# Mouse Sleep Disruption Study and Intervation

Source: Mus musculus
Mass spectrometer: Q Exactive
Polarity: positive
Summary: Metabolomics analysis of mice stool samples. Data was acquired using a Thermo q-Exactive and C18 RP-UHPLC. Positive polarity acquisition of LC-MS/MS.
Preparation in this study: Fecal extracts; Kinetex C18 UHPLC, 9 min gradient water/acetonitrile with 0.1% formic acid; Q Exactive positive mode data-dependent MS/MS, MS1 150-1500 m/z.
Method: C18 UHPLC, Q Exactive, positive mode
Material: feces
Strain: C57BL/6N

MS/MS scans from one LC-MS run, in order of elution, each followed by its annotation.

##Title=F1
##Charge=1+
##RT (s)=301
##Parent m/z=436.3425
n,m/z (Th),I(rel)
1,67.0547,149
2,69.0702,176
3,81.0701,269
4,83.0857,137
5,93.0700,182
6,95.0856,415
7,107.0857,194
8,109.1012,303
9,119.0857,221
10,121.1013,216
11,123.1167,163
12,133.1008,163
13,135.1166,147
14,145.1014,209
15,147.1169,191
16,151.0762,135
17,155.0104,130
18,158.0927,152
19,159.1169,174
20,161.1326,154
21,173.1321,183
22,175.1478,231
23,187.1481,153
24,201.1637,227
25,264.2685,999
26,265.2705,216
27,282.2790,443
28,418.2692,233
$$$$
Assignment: Ion formula C26H46NO4+; adduct and structure open.
Peak assignments: 67.0547 = C5H7+; 69.0702 = C5H9+; 81.0701 = C6H9+; 83.0857 = C6H11+; 93.0700 = C7H9+; 95.0856 = C7H11+; 107.0857 = C8H11+; 109.1012 = C8H13+; 119.0857 = C9H11+; 121.1013 = C9H13+; 123.1167 = C9H15+; 133.1008 = C10H13+; 135.1166 = C10H15+; 145.1014 = C11H13+; 147.1169 = C11H15+; 151.0762 = C9H11O2+; 159.1169 = C12H15+; 161.1326 = C12H17+; 173.1321 = C13H17+; 175.1478 = C13H19+; 187.1481 = C14H19+; 201.1637 = C15H21+; 264.2685 = C18H34N+; 282.2790 = C18H36NO+

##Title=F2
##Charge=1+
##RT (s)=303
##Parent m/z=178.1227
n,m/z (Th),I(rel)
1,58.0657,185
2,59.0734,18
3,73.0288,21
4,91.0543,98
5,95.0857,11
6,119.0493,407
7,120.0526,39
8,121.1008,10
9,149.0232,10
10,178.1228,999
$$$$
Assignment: Ion formula C11H16NO+; adduct and structure open.
Peak assignments: 58.0657 = C3H8N+; 91.0543 = C7H7+; 119.0493 = C8H7O+; 178.1228 = precursor
Candidates for C11H16NO [M]+, with the chance of each: (3-formylphenyl)methyl-trimethylazanium, C[N+](C)(C)Cc1cccc(C=O)c1: 0.34; (2-formylphenyl)methyl-trimethylazanium, C[N+](C)(C)Cc1ccccc1C=O: 0.27; trimethyl(phenacyl)azanium, C[N+](C)(C)CC(=O)c1ccccc1: 0.16; (4-formylphenyl)methyl-trimethylazanium, C[N+](C)(C)Cc1ccc(C=O)cc1: 0.04; not listed: 0.19

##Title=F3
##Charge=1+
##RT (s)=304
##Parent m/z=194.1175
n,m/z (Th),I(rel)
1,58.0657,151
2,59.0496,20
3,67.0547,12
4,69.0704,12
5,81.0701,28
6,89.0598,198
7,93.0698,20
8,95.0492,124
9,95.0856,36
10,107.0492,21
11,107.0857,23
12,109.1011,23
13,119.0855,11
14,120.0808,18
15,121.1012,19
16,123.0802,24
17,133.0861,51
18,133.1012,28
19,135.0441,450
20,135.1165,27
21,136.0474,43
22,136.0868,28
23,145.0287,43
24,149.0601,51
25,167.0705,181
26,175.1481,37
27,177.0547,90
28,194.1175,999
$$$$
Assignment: Ion formula C11H16NO2+; adduct and structure open.
Peak assignments: 58.0657 = C3H8N+; 59.0496 = C3H7O+; 81.0701 = C6H9+; 93.0698 = C7H9+; 95.0492 = C6H7O+; 95.0856 = C7H11+; 107.0492 = C7H7O+; 107.0857 = C8H11+; 109.1011 = C8H13+; 121.1012 = C9H13+; 123.0802 = C8H11O+; 133.1012 = C10H13+; 135.0441 = C8H7O2+; 135.1165 = C10H15+; 149.0601 = C9H9O2+; 194.1175 = precursor
Candidates for C11H16NO2 [M]+, with the chance of each: (4-carboxyphenyl)methyl-trimethylazanium, C[N+](C)(C)Cc1ccc(C(=O)O)cc1: 0.15; not listed: 0.85

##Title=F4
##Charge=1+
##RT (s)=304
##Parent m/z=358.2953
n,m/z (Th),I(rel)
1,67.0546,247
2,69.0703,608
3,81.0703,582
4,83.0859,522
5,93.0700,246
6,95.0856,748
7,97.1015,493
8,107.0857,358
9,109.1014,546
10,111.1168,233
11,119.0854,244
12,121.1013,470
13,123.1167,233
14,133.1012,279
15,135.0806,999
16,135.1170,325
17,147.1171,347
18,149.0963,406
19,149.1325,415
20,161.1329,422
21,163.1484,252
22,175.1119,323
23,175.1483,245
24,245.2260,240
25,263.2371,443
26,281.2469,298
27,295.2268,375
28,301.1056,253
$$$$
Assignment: Ion formula C20H40NO4+; adduct and structure open.
Peak assignments: 67.0546 = C5H7+; 69.0703 = C5H9+; 81.0703 = C6H9+; 83.0859 = C6H11+; 93.0700 = C7H9+; 95.0856 = C7H11+; 97.1015 = C7H13+; 107.0857 = C8H11+; 109.1014 = C8H13+; 111.1168 = C8H15+; 119.0854 = C9H11+; 121.1013 = C9H13+; 123.1167 = C9H15+; 133.1012 = C10H13+; 135.0806 = C9H11O+; 135.1170 = C10H15+; 147.1171 = C11H15+; 149.0963 = C10H13O+; 149.1325 = C11H17+; 161.1329 = C12H17+; 163.1484 = C12H19+; 175.1119 = C12H15O+; 175.1483 = C13H19+; 245.2260 = C18H29+; 263.2371 = C18H31O+; 281.2469 = C18H33O2+; 295.2268 = C18H31O3+

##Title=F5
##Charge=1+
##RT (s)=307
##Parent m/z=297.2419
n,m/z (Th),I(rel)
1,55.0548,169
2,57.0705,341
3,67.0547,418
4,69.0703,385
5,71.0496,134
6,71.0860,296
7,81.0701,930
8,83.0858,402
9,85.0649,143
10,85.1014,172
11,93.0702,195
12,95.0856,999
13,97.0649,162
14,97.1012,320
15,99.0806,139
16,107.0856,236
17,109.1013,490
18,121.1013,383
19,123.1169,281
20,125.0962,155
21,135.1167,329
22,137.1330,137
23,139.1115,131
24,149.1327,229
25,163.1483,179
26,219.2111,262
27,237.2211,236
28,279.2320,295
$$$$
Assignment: Ion formula C18H33O3+; adduct and structure open.
Peak assignments: 55.0548 = C4H7+; 57.0705 = C4H9+; 67.0547 = C5H7+; 69.0703 = C5H9+; 71.0496 = C4H7O+; 71.0860 = C5H11+; 81.0701 = C6H9+; 83.0858 = C6H11+; 85.0649 = C5H9O+; 85.1014 = C6H13+; 93.0702 = C7H9+; 95.0856 = C7H11+; 97.0649 = C6H9O+; 97.1012 = C7H13+; 99.0806 = C6H11O+; 107.0856 = C8H11+; 109.1013 = C8H13+; 121.1013 = C9H13+; 123.1169 = C9H15+; 125.0962 = C8H13O+; 135.1167 = C10H15+; 137.1330 = C10H17+; 139.1115 = C9H15O+; 149.1327 = C11H17+; 163.1483 = C12H19+; 219.2111 = C16H27+; 237.2211 = C16H29O+; 279.2320 = C18H31O2+
